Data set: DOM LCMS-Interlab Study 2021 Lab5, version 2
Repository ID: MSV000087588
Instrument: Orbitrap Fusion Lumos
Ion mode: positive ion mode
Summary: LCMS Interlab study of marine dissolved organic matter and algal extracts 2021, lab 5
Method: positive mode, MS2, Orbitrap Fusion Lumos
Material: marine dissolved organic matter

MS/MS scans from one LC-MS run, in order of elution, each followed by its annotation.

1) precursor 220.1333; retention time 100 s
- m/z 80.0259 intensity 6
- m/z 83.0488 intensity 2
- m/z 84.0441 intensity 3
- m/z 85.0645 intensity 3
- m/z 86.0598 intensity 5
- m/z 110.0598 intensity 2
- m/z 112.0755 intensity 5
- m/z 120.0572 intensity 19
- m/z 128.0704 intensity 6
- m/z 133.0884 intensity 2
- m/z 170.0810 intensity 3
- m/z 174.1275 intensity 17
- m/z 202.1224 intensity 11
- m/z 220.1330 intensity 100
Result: The ion is C13H18NO2+. Confidence 0.99.
Peaks: m/z 220.1330 C13H18NO2+ (precursor); m/z 202.1224 C13H16NO+ (loss of H2O); m/z 174.1275 C12H16N+ (loss of CH2O2); m/z 128.0704 C6H10NO2+ (loss of C7H8); m/z 120.0572 C8H8O+•; m/z 112.0755 C6H10NO+; m/z 110.0598 C6H8NO+; m/z 86.0598 C4H8NO+; m/z 85.0645 C5H9O+; m/z 84.0441 C4H6NO+; m/z 83.0488 C5H7O+; m/z 80.0259 C5H4O+•

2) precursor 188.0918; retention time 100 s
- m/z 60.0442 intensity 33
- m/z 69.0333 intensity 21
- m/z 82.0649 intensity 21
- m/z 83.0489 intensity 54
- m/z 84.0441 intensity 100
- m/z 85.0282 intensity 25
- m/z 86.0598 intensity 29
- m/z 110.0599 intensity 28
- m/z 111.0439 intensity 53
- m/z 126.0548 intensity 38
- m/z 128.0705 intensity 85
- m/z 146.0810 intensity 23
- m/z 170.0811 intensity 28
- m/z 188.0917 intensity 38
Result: The ion is C8H14NO4+. Class: Organooxygen compounds. Confidence 1.00.
Peaks: m/z 188.0917 C8H14NO4+ (precursor); m/z 170.0811 C8H12NO3+ (loss of H2O); m/z 146.0810 C6H12NO3+ (loss of C2H2O); m/z 128.0705 C6H10NO2+ (loss of C2H4O2); m/z 126.0548 C6H8NO2+ (loss of C2H6O2); m/z 111.0439 C6H7O2+ (loss of C2H7NO2); m/z 110.0599 C6H8NO+ (loss of C2H6O3); m/z 86.0598 C4H8NO+; m/z 85.0282 C4H5O2+; m/z 84.0441 C4H6NO+; m/z 83.0489 C5H7O+; m/z 82.0649 C5H8N+; m/z 69.0333 C4H5O+; m/z 60.0442 C2H6NO+

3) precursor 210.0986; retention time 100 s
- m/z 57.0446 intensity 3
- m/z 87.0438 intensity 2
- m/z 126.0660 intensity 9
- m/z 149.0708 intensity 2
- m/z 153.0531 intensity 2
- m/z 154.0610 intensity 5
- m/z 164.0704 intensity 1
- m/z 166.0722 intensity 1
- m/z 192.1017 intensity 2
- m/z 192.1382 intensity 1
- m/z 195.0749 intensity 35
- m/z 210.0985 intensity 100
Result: C8H12N5O2+; most likely C8H11N5O2 as [M+H]+. No structure assigned. Class: Imidazopyrimidines. Confidence 0.94.
Chance of each structure for C8H11N5O2 [M+H]+: 8-hydroxy-6-imino-1,3,9-trimethylpurin-2-one, Cn1c(=N)c2nc(O)n(C)c2n(C)c1=O (8%); 2-amino-6-methoxy-7,9-dimethylpurin-8-one, COc1nc(N)nc2c1n(C)c(=O)n2C (6%); 8-Aminocaffeine, Cn1c(=O)c2c(nc(N)n2C)n(C)c1=O (4%); Cn1c(=O)c2c(nc(O)n2C)n(C)c1=N (in silico) (3%); other (79%)
Peaks: m/z 210.0985 C8H12N5O2+ (precursor); m/z 195.0749 C7H9N5O2+•; m/z 166.0722 C6H8N5O+ (loss of C2H4O); m/z 154.0610 C6H8N3O2+ (loss of C2H4N2); m/z 126.0660 C5H8N3O+ (loss of C3H4N2O); m/z 87.0438 C4H7O2+; m/z 57.0446 C2H5N2+

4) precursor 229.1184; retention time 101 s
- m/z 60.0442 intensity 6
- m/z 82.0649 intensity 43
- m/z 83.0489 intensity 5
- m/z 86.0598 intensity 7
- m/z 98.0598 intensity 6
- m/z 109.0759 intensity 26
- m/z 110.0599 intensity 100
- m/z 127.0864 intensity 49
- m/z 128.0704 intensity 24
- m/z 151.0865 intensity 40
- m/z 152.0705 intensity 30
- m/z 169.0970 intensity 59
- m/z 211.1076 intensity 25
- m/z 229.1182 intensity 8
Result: The ion is C10H17N2O4+. Confidence 1.00.
Chance of each structure for C10H18N2O5 [M+H-H2O]+: CC(=O)NC1C(O)OC(C)C(O)C1NC(C)=O (5%); 2,4-diacetamido-2,4,6-trideoxy-altrose, CC(=O)NC1C(C)OC(O)C(NC(C)=O)C1O (5%); other (90%)
Peaks: m/z 229.1182 C10H17N2O4+ (precursor); m/z 211.1076 C10H15N2O3+ (loss of H2O); m/z 169.0970 C8H13N2O2+ (loss of C2H4O2); m/z 152.0705 C8H10NO2+ (loss of C2H7NO2); m/z 151.0865 C8H11N2O+ (loss of C2H6O3); m/z 128.0704 C6H10NO2+; m/z 127.0864 C6H11N2O+; m/z 110.0599 C6H8NO+; m/z 109.0759 C6H9N2+; m/z 98.0598 C5H8NO+; m/z 86.0598 C4H8NO+; m/z 83.0489 C5H7O+; m/z 82.0649 C5H8N+; m/z 60.0442 C2H6NO+

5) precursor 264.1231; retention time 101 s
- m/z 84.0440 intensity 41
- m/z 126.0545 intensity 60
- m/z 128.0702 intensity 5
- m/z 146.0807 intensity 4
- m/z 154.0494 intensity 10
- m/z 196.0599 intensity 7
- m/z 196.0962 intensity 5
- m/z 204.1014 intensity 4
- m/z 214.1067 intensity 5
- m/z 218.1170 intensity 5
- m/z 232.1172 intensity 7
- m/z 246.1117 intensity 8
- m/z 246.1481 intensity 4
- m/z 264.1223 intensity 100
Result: The ion is C14H18NO4+. Confidence 1.00.
Peaks: m/z 264.1223 C14H18NO4+ (precursor); m/z 246.1117 C14H16NO3+ (loss of H2O); m/z 218.1170 C13H16NO2+ (loss of CH2O2); m/z 214.1067 C10H16NO4+ (loss of C4H2); m/z 204.1014 C12H14NO2+ (loss of C2H4O2); m/z 196.0962 C10H14NO3+ (loss of C4H4O); m/z 196.0599 C9H10NO4+ (loss of C5H8); m/z 154.0494 C7H8NO3+; m/z 146.0807 C6H12NO3+; m/z 128.0702 C6H10NO2+; m/z 126.0545 C6H8NO2+; m/z 84.0440 C4H6NO+

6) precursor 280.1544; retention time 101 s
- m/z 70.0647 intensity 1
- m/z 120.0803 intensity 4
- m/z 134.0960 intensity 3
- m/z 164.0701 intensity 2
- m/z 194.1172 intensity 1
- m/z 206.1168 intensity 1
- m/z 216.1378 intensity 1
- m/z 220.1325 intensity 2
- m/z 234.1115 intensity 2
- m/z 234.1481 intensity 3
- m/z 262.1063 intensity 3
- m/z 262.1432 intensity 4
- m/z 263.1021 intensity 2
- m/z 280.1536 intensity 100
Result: The ion is C15H22NO4+. Confidence 0.99.
Peaks: m/z 280.1536 C15H22NO4+ (precursor); m/z 262.1432 C15H20NO3+ (loss of H2O); m/z 234.1481 C14H20NO2+ (loss of CH2O2); m/z 234.1115 C13H16NO3+ (loss of C2H6O); m/z 220.1325 C13H18NO2+ (loss of C2H4O2); m/z 216.1378 C14H18NO+ (loss of CH2O2 + H2O); m/z 206.1168 C12H16NO2+ (loss of C3H6O2); m/z 194.1172 C11H16NO2+ (loss of C4H6O2); m/z 164.0701 C9H10NO2+; m/z 134.0960 C9H12N+; m/z 120.0803 C8H10N+; m/z 70.0647 C4H8N+

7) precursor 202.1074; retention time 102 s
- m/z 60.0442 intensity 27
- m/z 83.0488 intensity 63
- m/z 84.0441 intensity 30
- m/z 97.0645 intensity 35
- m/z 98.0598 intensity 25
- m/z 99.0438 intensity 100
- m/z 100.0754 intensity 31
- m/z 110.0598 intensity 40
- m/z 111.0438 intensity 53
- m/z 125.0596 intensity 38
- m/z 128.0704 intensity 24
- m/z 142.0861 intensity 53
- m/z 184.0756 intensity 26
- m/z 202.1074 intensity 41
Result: The ion is C9H16NO4+. Confidence 1.00.
Peaks: m/z 202.1074 C9H16NO4+ (precursor); m/z 142.0861 C7H12NO2+ (loss of C2H4O2); m/z 128.0704 C6H10NO2+ (loss of C3H6O2); m/z 125.0596 C7H9O2+ (loss of C2H7NO2); m/z 111.0438 C6H7O2+ (loss of C3H9NO2); m/z 110.0598 C6H8NO+ (loss of C3H8O3); m/z 100.0754 C5H10NO+; m/z 99.0438 C5H7O2+; m/z 98.0598 C5H8NO+; m/z 97.0645 C6H9O+; m/z 84.0441 C4H6NO+; m/z 83.0488 C5H7O+; m/z 60.0442 C2H6NO+

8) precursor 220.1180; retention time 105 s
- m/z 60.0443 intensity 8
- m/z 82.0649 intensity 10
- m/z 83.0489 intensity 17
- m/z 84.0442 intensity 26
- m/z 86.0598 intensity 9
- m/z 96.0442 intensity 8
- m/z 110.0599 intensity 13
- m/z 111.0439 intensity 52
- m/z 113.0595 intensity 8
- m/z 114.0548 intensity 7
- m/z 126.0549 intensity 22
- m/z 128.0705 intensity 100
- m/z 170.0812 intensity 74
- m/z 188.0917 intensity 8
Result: C9H18NO5+; most likely C9H17NO5 as [M+H]+. No structure assigned. Class: Organooxygen compounds. Confidence 0.96.
Peaks: m/z 188.0917 C8H14NO4+ (loss of CH4O); m/z 170.0812 C8H12NO3+ (loss of CH6O2); m/z 128.0705 C6H10NO2+ (loss of C3H8O3); m/z 126.0549 C6H8NO2+ (loss of C3H10O3); m/z 114.0548 C5H8NO2+; m/z 113.0595 C6H9O2+; m/z 111.0439 C6H7O2+; m/z 110.0599 C6H8NO+; m/z 96.0442 C5H6NO+; m/z 86.0598 C4H8NO+; m/z 84.0442 C4H6NO+; m/z 83.0489 C5H7O+; m/z 82.0649 C5H8N+; m/z 60.0443 C2H6NO+

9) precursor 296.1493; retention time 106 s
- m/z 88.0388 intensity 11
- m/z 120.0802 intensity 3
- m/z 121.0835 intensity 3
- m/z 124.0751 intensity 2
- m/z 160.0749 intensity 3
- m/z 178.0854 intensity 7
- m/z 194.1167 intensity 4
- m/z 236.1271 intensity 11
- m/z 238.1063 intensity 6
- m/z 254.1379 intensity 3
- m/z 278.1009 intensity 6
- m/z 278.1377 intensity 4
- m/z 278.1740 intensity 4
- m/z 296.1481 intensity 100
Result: The ion is C15H22NO5+. Confidence 0.99.
Peaks: m/z 296.1481 C15H22NO5+ (precursor); m/z 278.1377 C15H20NO4+ (loss of H2O); m/z 254.1379 C13H20NO4+ (loss of C2H2O); m/z 238.1063 C12H16NO4+ (loss of C3H6O); m/z 236.1271 C13H18NO3+ (loss of C2H4O2); m/z 194.1167 C11H16NO2+; m/z 178.0854 C10H12NO2+; m/z 160.0749 C10H10NO+; m/z 124.0751 C7H10NO+; m/z 120.0802 C8H10N+; m/z 88.0388 C3H6NO2+

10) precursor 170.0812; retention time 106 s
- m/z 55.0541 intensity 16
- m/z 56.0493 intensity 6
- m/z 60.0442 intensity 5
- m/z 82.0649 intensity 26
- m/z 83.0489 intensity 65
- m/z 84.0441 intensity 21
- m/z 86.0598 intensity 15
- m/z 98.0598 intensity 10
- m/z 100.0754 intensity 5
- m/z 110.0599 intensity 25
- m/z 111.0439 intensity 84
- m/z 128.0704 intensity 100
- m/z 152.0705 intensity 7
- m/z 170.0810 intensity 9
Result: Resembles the [M+H]+ spectrum of 2-Acetamidophenol (CC(=O)Nc1ccccc1O, m/z 152.0706); the precursor differs by +H2O. (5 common, 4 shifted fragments) Ion formula C8H12NO3+. Likely change: water added: a hydrated form, or a less dehydrated ion of the same compound. The formula is firmer than the structure. Co-elutes with 8, which gives this ion as a fragment: possibly formed in the source.
Peaks: m/z 170.0810 C8H12NO3+ (precursor); m/z 152.0705 C8H10NO2+ (loss of H2O); m/z 128.0704 C6H10NO2+ (loss of C2H2O); m/z 111.0439 C6H7O2+ (loss of C2H5NO); m/z 110.0599 C6H8NO+ (loss of C2H4O2); m/z 100.0754 C5H10NO+ (loss of C3H2O2); m/z 98.0598 C5H8NO+ (loss of C3H4O2); m/z 83.0489 C5H7O+ (loss of C3H5NO2); m/z 82.0649 C5H8N+ (loss of C3H4O3); m/z 55.0541 C4H7+

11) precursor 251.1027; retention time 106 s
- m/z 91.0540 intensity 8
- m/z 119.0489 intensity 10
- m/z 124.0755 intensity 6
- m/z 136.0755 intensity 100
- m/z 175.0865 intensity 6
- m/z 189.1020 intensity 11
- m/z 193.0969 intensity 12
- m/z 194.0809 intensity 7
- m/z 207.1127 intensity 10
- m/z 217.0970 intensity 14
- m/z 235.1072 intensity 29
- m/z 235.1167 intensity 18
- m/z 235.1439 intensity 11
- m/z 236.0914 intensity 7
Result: The ion is C12H15N2O4+. Class: Carboxylic acids and derivatives. Confidence 0.98.
Peaks: m/z 207.1127 C11H15N2O2+ (loss of CO2); m/z 194.0809 C10H12NO3+ (loss of C2H3NO); m/z 193.0969 C10H13N2O2+ (loss of C2H2O2); m/z 189.1020 C11H13N2O+ (loss of CH2O3); m/z 175.0865 C10H11N2O+ (loss of C2H4O3); m/z 136.0755 C8H10NO+; m/z 124.0755 C7H10NO+; m/z 119.0489 C8H7O+; m/z 91.0540 C7H7+

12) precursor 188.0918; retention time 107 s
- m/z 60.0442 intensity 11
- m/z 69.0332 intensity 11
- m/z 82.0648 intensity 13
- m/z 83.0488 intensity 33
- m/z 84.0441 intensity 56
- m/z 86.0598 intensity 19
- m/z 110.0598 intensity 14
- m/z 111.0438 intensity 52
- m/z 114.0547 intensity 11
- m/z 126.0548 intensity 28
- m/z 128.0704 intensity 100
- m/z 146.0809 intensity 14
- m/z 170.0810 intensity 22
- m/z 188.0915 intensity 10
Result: The ion is C8H14NO4+. Class: Organooxygen compounds. May be an in-source fragment. Confidence 1.00.
Peaks: m/z 188.0915 C8H14NO4+ (precursor); m/z 170.0810 C8H12NO3+ (loss of H2O); m/z 146.0809 C6H12NO3+ (loss of C2H2O); m/z 128.0704 C6H10NO2+ (loss of C2H4O2); m/z 126.0548 C6H8NO2+ (loss of C2H6O2); m/z 114.0547 C5H8NO2+ (loss of C3H6O2); m/z 111.0438 C6H7O2+ (loss of C2H7NO2); m/z 110.0598 C6H8NO+ (loss of C2H6O3); m/z 86.0598 C4H8NO+; m/z 84.0441 C4H6NO+; m/z 83.0488 C5H7O+; m/z 82.0648 C5H8N+; m/z 69.0332 C4H5O+; m/z 60.0442 C2H6NO+

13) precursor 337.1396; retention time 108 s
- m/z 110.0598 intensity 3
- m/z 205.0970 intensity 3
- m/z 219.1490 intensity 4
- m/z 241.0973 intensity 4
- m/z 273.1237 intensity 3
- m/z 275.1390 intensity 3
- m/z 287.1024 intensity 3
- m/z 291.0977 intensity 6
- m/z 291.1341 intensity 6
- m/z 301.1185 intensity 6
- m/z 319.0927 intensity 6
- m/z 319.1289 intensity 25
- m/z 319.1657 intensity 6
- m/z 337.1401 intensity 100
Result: C16H21N2O6+; most likely C16H20N2O6 as [M+H]+. No structure assigned. Confidence 0.83.
Peaks: m/z 337.1401 C16H21N2O6+ (precursor); m/z 319.1289 C16H19N2O5+ (loss of H2O); m/z 301.1185 C16H17N2O4+ (loss of 2 H2O); m/z 291.1341 C15H19N2O4+ (loss of CH2O2); m/z 291.0977 C14H15N2O5+ (loss of C2H6O); m/z 287.1024 C15H15N2O4+ (loss of CH6O2); m/z 275.1390 C15H19N2O3+ (loss of CH2O3); m/z 273.1237 C15H17N2O3+ (loss of CH2O2 + H2O); m/z 241.0973 C14H13N2O2+ (loss of C2H8O4); m/z 219.1490 C13H19N2O+; m/z 205.0970 C11H13N2O2+; m/z 110.0598 C6H8NO+

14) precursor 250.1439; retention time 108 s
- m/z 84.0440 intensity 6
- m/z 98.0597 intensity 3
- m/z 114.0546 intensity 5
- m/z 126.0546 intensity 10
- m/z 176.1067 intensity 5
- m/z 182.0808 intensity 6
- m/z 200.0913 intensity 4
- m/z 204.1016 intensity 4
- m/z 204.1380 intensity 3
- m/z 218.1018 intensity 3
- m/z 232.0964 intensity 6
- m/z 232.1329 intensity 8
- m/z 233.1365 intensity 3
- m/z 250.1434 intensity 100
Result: The ion is C14H20NO3+. Confidence 1.00.
Peaks: m/z 250.1434 C14H20NO3+ (precursor); m/z 232.1329 C14H18NO2+ (loss of H2O); m/z 204.1380 C13H18NO+ (loss of CH2O2); m/z 204.1016 C12H14NO2+ (loss of C2H6O); m/z 182.0808 C9H12NO3+ (loss of C5H8); m/z 176.1067 C11H14NO+ (loss of C3H6O2); m/z 126.0546 C6H8NO2+; m/z 114.0546 C5H8NO2+; m/z 98.0597 C5H8NO+; m/z 84.0440 C4H6NO+

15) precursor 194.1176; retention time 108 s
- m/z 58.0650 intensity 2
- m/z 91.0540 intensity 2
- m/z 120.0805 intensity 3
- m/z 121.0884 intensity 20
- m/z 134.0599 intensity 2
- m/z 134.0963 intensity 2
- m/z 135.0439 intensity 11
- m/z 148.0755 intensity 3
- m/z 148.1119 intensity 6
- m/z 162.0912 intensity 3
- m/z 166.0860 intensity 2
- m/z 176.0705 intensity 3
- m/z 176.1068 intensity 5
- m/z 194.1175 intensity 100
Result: The ion is C11H16NO2+. Confidence 0.98.
Peaks: m/z 194.1175 C11H16NO2+ (precursor); m/z 176.1068 C11H14NO+ (loss of H2O); m/z 166.0860 C9H12NO2+ (loss of C2H4); m/z 162.0912 C10H12NO+ (loss of CH4O); m/z 148.1119 C10H14N+ (loss of CH2O2); m/z 148.0755 C9H10NO+ (loss of C2H6O); m/z 135.0439 C8H7O2+ (loss of C3H9N); m/z 134.0963 C9H12N+ (loss of C2H4O2); m/z 134.0599 C8H8NO+ (loss of C3H8O); m/z 121.0884 C8H11N+•; m/z 120.0805 C8H10N+ (loss of C3H6O2); m/z 91.0540 C7H7+; m/z 58.0650 C3H8N+

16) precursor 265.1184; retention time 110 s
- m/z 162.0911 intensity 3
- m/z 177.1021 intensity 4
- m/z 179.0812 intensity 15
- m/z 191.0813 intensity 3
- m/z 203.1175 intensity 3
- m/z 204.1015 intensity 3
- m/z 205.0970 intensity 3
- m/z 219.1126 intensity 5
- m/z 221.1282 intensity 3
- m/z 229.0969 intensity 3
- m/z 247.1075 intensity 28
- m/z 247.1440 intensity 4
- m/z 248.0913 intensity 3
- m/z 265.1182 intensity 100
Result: The ion is C13H17N2O4+. Confidence 0.99.
Peaks: m/z 265.1182 C13H17N2O4+ (precursor); m/z 248.0913 C13H14NO4+ (loss of NH3); m/z 247.1075 C13H15N2O3+ (loss of H2O); m/z 229.0969 C13H13N2O2+ (loss of 2 H2O); m/z 221.1282 C12H17N2O2+ (loss of CO2); m/z 219.1126 C12H15N2O2+ (loss of CH2O2); m/z 205.0970 C11H13N2O2+ (loss of C2H4O2); m/z 204.1015 C12H14NO2+ (loss of CH3NO2); m/z 203.1175 C12H15N2O+ (loss of CH2O3); m/z 191.0813 C10H11N2O2+ (loss of C3H6O2); m/z 179.0812 C9H11N2O2+ (loss of C4H6O2); m/z 177.1021 C10H13N2O+ (loss of C3H4O3); m/z 162.0911 C10H12NO+

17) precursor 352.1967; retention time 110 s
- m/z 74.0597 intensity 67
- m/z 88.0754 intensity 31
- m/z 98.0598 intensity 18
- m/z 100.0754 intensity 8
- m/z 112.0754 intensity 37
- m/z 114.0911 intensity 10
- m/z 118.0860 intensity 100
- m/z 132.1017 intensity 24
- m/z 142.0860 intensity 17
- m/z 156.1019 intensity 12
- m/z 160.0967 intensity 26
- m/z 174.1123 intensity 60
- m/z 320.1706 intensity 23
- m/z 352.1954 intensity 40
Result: C15H30NO8+; most likely C15H29NO8 as [M+H]+. No structure assigned. Confidence 0.97.
Peaks: m/z 352.1954 C15H30NO8+ (precursor); m/z 320.1706 C14H26NO7+ (loss of CH4O); m/z 174.1123 C8H16NO3+; m/z 160.0967 C7H14NO3+; m/z 156.1019 C8H14NO2+; m/z 142.0860 C7H12NO2+; m/z 132.1017 C6H14NO2+; m/z 118.0860 C5H12NO2+; m/z 114.0911 C6H12NO+; m/z 112.0754 C6H10NO+; m/z 100.0754 C5H10NO+; m/z 98.0598 C5H8NO+; m/z 88.0754 C4H10NO+; m/z 74.0597 C3H8NO+

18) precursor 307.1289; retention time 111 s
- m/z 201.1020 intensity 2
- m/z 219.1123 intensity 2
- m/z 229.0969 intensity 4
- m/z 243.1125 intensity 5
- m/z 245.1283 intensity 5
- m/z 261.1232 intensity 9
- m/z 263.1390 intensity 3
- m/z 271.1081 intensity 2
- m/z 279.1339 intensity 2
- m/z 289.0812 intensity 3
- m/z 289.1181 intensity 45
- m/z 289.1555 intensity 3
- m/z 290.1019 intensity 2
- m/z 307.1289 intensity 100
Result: The ion is C15H19N2O5+. Confidence 1.00.
Peaks: m/z 307.1289 C15H19N2O5+ (precursor); m/z 289.1181 C15H17N2O4+ (loss of H2O); m/z 279.1339 C14H19N2O4+ (loss of CO); m/z 271.1081 C15H15N2O3+ (loss of 2 H2O); m/z 263.1390 C14H19N2O3+ (loss of CO2); m/z 261.1232 C14H17N2O3+ (loss of CH2O2); m/z 245.1283 C14H17N2O2+ (loss of CH2O3); m/z 243.1125 C14H15N2O2+ (loss of CH2O2 + H2O); m/z 229.0969 C13H13N2O2+ (loss of C2H6O3)

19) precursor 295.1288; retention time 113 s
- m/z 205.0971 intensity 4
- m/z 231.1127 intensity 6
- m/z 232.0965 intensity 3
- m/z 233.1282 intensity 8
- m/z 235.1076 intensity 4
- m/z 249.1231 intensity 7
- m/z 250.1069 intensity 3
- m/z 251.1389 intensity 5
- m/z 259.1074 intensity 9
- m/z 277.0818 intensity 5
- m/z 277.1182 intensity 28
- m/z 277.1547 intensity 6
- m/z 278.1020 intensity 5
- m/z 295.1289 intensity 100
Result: The ion is C14H19N2O5+. Confidence 1.00.
Peaks: m/z 295.1289 C14H19N2O5+ (precursor); m/z 278.1020 C14H16NO5+ (loss of NH3); m/z 277.1182 C14H17N2O4+ (loss of H2O); m/z 259.1074 C14H15N2O3+ (loss of 2 H2O); m/z 251.1389 C13H19N2O3+ (loss of CO2); m/z 250.1069 C13H16NO4+ (loss of CH3NO); m/z 249.1231 C13H17N2O3+ (loss of CH2O2); m/z 235.1076 C12H15N2O3+ (loss of C2H4O2); m/z 233.1282 C13H17N2O2+ (loss of CH2O3); m/z 232.0965 C13H14NO3+ (loss of CH5NO2); m/z 231.1127 C13H15N2O2+ (loss of CH2O2 + H2O); m/z 205.0971 C11H13N2O2+ (loss of C3H6O3)

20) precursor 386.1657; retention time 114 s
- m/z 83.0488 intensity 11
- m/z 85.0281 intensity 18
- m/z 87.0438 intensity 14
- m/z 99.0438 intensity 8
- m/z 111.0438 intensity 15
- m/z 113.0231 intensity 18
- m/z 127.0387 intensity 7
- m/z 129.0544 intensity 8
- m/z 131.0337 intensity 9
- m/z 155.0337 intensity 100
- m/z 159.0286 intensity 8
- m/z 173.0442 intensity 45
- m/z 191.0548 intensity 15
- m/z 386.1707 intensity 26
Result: C14H28NO11+; most likely C14H24O11 as [M+NH4]+. No structure assigned. Class: Organooxygen compounds. Confidence 0.98.
Peaks: m/z 191.0548 C7H11O6+; m/z 173.0442 C7H9O5+; m/z 159.0286 C6H7O5+; m/z 155.0337 C7H7O4+; m/z 131.0337 C5H7O4+; m/z 129.0544 C6H9O3+; m/z 127.0387 C6H7O3+; m/z 113.0231 C5H5O3+; m/z 111.0438 C6H7O2+; m/z 99.0438 C5H7O2+; m/z 87.0438 C4H7O2+; m/z 85.0281 C4H5O2+; m/z 83.0488 C5H7O+

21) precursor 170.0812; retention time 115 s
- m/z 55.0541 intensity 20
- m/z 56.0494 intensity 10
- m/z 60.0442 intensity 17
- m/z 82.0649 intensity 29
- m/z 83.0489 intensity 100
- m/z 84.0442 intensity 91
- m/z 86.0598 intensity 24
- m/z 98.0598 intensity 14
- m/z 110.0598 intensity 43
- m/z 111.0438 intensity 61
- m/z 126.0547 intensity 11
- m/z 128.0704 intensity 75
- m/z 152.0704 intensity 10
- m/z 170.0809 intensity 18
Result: The ion is C8H12NO3+. Confidence 1.00.
Peaks: m/z 170.0809 C8H12NO3+ (precursor); m/z 152.0704 C8H10NO2+ (loss of H2O); m/z 128.0704 C6H10NO2+ (loss of C2H2O); m/z 126.0547 C6H8NO2+ (loss of C2H4O); m/z 111.0438 C6H7O2+ (loss of C2H5NO); m/z 110.0598 C6H8NO+ (loss of C2H4O2); m/z 98.0598 C5H8NO+ (loss of C3H4O2); m/z 86.0598 C4H8NO+ (loss of C4H4O2); m/z 84.0442 C4H6NO+ (loss of C4H6O2); m/z 83.0489 C5H7O+ (loss of C3H5NO2); m/z 82.0649 C5H8N+ (loss of C3H4O3); m/z 60.0442 C2H6NO+; m/z 56.0494 C3H6N+; m/z 55.0541 C4H7+

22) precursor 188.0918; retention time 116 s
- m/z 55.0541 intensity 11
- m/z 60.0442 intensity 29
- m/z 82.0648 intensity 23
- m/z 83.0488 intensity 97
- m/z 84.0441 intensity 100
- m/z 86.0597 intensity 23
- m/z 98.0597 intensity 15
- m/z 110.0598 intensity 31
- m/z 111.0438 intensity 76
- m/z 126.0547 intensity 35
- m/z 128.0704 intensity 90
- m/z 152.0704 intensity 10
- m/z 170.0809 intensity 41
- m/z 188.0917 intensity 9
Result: The ion is C8H14NO4+. Class: Organooxygen compounds. May be an in-source fragment. Confidence 1.00.
Peaks: m/z 188.0917 C8H14NO4+ (precursor); m/z 170.0809 C8H12NO3+ (loss of H2O); m/z 152.0704 C8H10NO2+ (loss of 2 H2O); m/z 128.0704 C6H10NO2+ (loss of C2H4O2); m/z 126.0547 C6H8NO2+ (loss of C2H6O2); m/z 111.0438 C6H7O2+ (loss of C2H7NO2); m/z 110.0598 C6H8NO+ (loss of C2H6O3); m/z 98.0597 C5H8NO+ (loss of C3H6O3); m/z 86.0597 C4H8NO+; m/z 84.0441 C4H6NO+; m/z 83.0488 C5H7O+; m/z 82.0648 C5H8N+; m/z 60.0442 C2H6NO+; m/z 55.0541 C4H7+

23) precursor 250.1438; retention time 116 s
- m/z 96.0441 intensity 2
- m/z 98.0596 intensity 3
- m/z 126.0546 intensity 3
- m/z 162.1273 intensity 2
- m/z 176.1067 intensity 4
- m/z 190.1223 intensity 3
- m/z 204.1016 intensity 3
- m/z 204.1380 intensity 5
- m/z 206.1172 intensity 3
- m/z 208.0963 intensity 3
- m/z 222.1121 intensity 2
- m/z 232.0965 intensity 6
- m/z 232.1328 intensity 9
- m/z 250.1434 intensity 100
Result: The ion is C14H20NO3+. Confidence 1.00.
Peaks: m/z 250.1434 C14H20NO3+ (precursor); m/z 232.1328 C14H18NO2+ (loss of H2O); m/z 222.1121 C12H16NO3+ (loss of C2H4); m/z 208.0963 C11H14NO3+ (loss of C3H6); m/z 206.1172 C12H16NO2+ (loss of C2H4O); m/z 204.1380 C13H18NO+ (loss of CH2O2); m/z 204.1016 C12H14NO2+ (loss of C2H6O); m/z 190.1223 C12H16NO+ (loss of C2H4O2); m/z 176.1067 C11H14NO+ (loss of C3H6O2); m/z 162.1273 C11H16N+ (loss of C3H4O3); m/z 126.0546 C6H8NO2+; m/z 98.0596 C5H8NO+; m/z 96.0441 C5H6NO+

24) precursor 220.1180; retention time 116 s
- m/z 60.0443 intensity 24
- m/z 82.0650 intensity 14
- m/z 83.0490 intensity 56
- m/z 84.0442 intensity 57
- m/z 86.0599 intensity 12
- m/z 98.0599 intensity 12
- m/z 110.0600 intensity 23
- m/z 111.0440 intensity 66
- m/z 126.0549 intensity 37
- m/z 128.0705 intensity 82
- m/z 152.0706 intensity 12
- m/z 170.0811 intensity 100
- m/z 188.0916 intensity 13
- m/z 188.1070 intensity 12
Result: C9H18NO5+; most likely C9H17NO5 as [M+H]+. No structure assigned. Class: Organooxygen compounds. Confidence 0.96.
Peaks: m/z 188.0916 C8H14NO4+ (loss of CH4O); m/z 170.0811 C8H12NO3+ (loss of CH6O2); m/z 152.0706 C8H10NO2+ (loss of CH8O3); m/z 128.0705 C6H10NO2+ (loss of C3H8O3); m/z 126.0549 C6H8NO2+ (loss of C3H10O3); m/z 111.0440 C6H7O2+; m/z 110.0600 C6H8NO+; m/z 98.0599 C5H8NO+; m/z 86.0599 C4H8NO+; m/z 84.0442 C4H6NO+; m/z 83.0490 C5H7O+; m/z 82.0650 C5H8N+; m/z 60.0443 C2H6NO+

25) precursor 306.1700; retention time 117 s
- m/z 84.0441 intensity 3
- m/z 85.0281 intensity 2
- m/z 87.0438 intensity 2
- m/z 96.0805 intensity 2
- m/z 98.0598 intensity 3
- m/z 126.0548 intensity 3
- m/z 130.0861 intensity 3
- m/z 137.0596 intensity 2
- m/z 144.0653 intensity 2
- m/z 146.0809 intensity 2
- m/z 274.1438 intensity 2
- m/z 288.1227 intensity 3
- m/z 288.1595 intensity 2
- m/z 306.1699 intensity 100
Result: The ion is C17H24NO4+. Confidence 0.96.
Peaks: m/z 306.1699 C17H24NO4+ (precursor); m/z 288.1595 C17H22NO3+ (loss of H2O); m/z 274.1438 C16H20NO3+ (loss of CH4O); m/z 146.0809 C6H12NO3+; m/z 144.0653 C6H10NO3+; m/z 137.0596 C8H9O2+; m/z 130.0861 C6H12NO2+; m/z 126.0548 C6H8NO2+; m/z 98.0598 C5H8NO+; m/z 96.0805 C6H10N+; m/z 87.0438 C4H7O2+; m/z 85.0281 C4H5O2+; m/z 84.0441 C4H6NO+

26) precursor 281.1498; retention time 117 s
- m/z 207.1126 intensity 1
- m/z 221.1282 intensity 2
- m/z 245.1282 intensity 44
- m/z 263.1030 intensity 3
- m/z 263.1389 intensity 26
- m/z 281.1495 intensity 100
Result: The ion is C14H21N2O4+. Confidence 0.99.
Chance of each structure for C14H20N2O4 [M+H]+: NCCCC(NC(Cc1ccccc1)C(=O)O)C(=O)O (16%); 2,5-bis(propylamino)terephthalic acid, CCCNc1cc(C(=O)O)c(NCCC)cc1C(=O)O (9%); other (75%)
Peaks: m/z 281.1495 C14H21N2O4+ (precursor); m/z 263.1389 C14H19N2O3+ (loss of H2O); m/z 245.1282 C14H17N2O2+ (loss of 2 H2O)

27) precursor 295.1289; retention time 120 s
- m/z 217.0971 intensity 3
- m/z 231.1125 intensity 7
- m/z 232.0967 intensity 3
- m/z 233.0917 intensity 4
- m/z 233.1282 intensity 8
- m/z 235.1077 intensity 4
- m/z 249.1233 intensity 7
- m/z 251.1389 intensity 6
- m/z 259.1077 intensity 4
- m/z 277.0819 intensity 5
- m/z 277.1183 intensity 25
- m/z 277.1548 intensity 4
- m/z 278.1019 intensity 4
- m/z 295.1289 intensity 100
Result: The ion is C14H19N2O5+. Confidence 1.00.
Peaks: m/z 295.1289 C14H19N2O5+ (precursor); m/z 278.1019 C14H16NO5+ (loss of NH3); m/z 277.1183 C14H17N2O4+ (loss of H2O); m/z 259.1077 C14H15N2O3+ (loss of 2 H2O); m/z 251.1389 C13H19N2O3+ (loss of CO2); m/z 249.1233 C13H17N2O3+ (loss of CH2O2); m/z 235.1077 C12H15N2O3+ (loss of C2H4O2); m/z 233.1282 C13H17N2O2+ (loss of CH2O3); m/z 233.0917 C12H13N2O3+ (loss of C2H6O2); m/z 232.0967 C13H14NO3+ (loss of CH5NO2); m/z 231.1125 C13H15N2O2+ (loss of CH2O2 + H2O); m/z 217.0971 C12H13N2O2+ (loss of C2H6O3)

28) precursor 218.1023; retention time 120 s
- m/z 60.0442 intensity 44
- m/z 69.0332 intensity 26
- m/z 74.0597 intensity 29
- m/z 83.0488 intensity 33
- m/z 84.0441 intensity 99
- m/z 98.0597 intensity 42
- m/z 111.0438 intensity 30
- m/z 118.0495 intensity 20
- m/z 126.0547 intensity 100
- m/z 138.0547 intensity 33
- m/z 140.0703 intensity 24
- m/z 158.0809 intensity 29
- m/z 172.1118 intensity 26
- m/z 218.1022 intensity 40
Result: The ion is C9H16NO5+. Confidence 1.00.
Peaks: m/z 218.1022 C9H16NO5+ (precursor); m/z 158.0809 C7H12NO3+ (loss of C2H4O2); m/z 140.0703 C7H10NO2+ (loss of C2H6O3); m/z 138.0547 C7H8NO2+ (loss of C2H8O3); m/z 126.0547 C6H8NO2+ (loss of C3H8O3); m/z 118.0495 C4H8NO3+; m/z 111.0438 C6H7O2+; m/z 98.0597 C5H8NO+; m/z 84.0441 C4H6NO+; m/z 83.0488 C5H7O+; m/z 74.0597 C3H8NO+; m/z 69.0332 C4H5O+; m/z 60.0442 C2H6NO+

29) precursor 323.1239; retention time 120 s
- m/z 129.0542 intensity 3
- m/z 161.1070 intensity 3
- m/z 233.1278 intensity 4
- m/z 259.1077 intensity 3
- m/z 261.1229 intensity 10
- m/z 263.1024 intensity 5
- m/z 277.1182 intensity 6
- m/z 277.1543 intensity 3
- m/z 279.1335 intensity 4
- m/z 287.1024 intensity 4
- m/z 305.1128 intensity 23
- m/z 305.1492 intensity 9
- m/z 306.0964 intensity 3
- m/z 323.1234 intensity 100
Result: The ion is C15H19N2O6+. Confidence 0.99.
Peaks: m/z 323.1234 C15H19N2O6+ (precursor); m/z 306.0964 C15H16NO6+ (loss of NH3); m/z 305.1128 C15H17N2O5+ (loss of H2O); m/z 287.1024 C15H15N2O4+ (loss of 2 H2O); m/z 279.1335 C14H19N2O4+ (loss of CO2); m/z 277.1182 C14H17N2O4+ (loss of CH2O2); m/z 263.1024 C13H15N2O4+ (loss of C2H4O2); m/z 261.1229 C14H17N2O3+ (loss of CH2O3); m/z 259.1077 C14H15N2O3+ (loss of CH2O2 + H2O); m/z 233.1278 C13H17N2O2+ (loss of C2H2O4); m/z 161.1070 C10H13N2+; m/z 129.0542 C6H9O3+

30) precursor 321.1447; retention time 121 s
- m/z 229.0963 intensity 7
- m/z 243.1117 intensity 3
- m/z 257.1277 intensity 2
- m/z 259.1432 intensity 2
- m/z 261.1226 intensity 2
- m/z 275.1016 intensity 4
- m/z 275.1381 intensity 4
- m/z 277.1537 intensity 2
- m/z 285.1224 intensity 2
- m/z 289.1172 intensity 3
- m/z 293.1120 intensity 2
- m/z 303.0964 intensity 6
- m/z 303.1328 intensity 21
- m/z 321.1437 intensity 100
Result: The ion is C16H21N2O5+. Confidence 0.96.
Peaks: m/z 321.1437 C16H21N2O5+ (precursor); m/z 303.1328 C16H19N2O4+ (loss of H2O); m/z 293.1120 C14H17N2O5+ (loss of C2H4); m/z 289.1172 C15H17N2O4+ (loss of CH4O); m/z 285.1224 C16H17N2O3+ (loss of 2 H2O); m/z 277.1537 C15H21N2O3+ (loss of CO2); m/z 275.1381 C15H19N2O3+ (loss of CH2O2); m/z 275.1016 C14H15N2O4+ (loss of C2H6O); m/z 261.1226 C14H17N2O3+ (loss of C2H4O2); m/z 259.1432 C15H19N2O2+ (loss of CH2O3); m/z 257.1277 C15H17N2O2+ (loss of CH2O2 + H2O); m/z 243.1117 C14H15N2O2+ (loss of C2H6O3); m/z 229.0963 C13H13N2O2+ (loss of C3H8O3)

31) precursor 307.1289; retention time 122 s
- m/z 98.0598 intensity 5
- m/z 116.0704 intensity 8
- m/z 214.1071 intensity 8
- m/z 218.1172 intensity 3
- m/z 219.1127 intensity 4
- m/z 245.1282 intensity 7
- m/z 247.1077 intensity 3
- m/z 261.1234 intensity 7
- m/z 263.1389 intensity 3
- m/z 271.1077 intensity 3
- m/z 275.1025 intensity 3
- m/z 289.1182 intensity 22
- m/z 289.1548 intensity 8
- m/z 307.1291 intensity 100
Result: The ion is C15H19N2O5+. Confidence 0.99.
Peaks: m/z 307.1291 C15H19N2O5+ (precursor); m/z 289.1182 C15H17N2O4+ (loss of H2O); m/z 275.1025 C14H15N2O4+ (loss of CH4O); m/z 271.1077 C15H15N2O3+ (loss of 2 H2O); m/z 263.1389 C14H19N2O3+ (loss of CO2); m/z 261.1234 C14H17N2O3+ (loss of CH2O2); m/z 247.1077 C13H15N2O3+ (loss of C2H4O2); m/z 245.1282 C14H17N2O2+ (loss of CH2O3); m/z 219.1127 C12H15N2O2+ (loss of C3H4O3); m/z 218.1172 C13H16NO2+ (loss of C2H3NO3); m/z 214.1071 C10H16NO4+ (loss of C5H3NO); m/z 116.0704 C5H10NO2+; m/z 98.0598 C5H8NO+

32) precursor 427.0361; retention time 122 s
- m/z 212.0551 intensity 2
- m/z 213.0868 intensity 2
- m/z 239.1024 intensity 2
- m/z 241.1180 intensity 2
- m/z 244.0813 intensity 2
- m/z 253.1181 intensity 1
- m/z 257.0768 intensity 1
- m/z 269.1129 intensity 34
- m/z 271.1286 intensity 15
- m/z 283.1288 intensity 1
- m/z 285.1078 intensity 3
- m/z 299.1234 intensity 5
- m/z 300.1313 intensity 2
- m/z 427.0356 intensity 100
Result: No annotation.

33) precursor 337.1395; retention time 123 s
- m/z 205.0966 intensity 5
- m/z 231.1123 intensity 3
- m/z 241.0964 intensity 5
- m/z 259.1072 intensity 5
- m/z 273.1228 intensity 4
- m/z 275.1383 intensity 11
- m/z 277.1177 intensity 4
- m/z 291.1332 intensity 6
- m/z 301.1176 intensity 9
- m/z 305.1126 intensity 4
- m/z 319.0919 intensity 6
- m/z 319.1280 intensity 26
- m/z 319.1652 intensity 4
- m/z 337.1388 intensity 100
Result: Tentative composition C16H21N2O6+. Confidence 0.85.
Peaks: m/z 337.1388 C16H21N2O6+ (precursor); m/z 319.1280 C16H19N2O5+ (loss of H2O); m/z 305.1126 C15H17N2O5+ (loss of CH4O); m/z 301.1176 C16H17N2O4+ (loss of 2 H2O); m/z 291.1332 C15H19N2O4+ (loss of CH2O2); m/z 277.1177 C14H17N2O4+ (loss of C2H4O2); m/z 275.1383 C15H19N2O3+ (loss of CH2O3); m/z 273.1228 C15H17N2O3+ (loss of CH2O2 + H2O); m/z 259.1072 C14H15N2O3+ (loss of C2H6O3); m/z 241.0964 C14H13N2O2+ (loss of C2H8O4); m/z 231.1123 C13H15N2O2+; m/z 205.0966 C11H13N2O2+
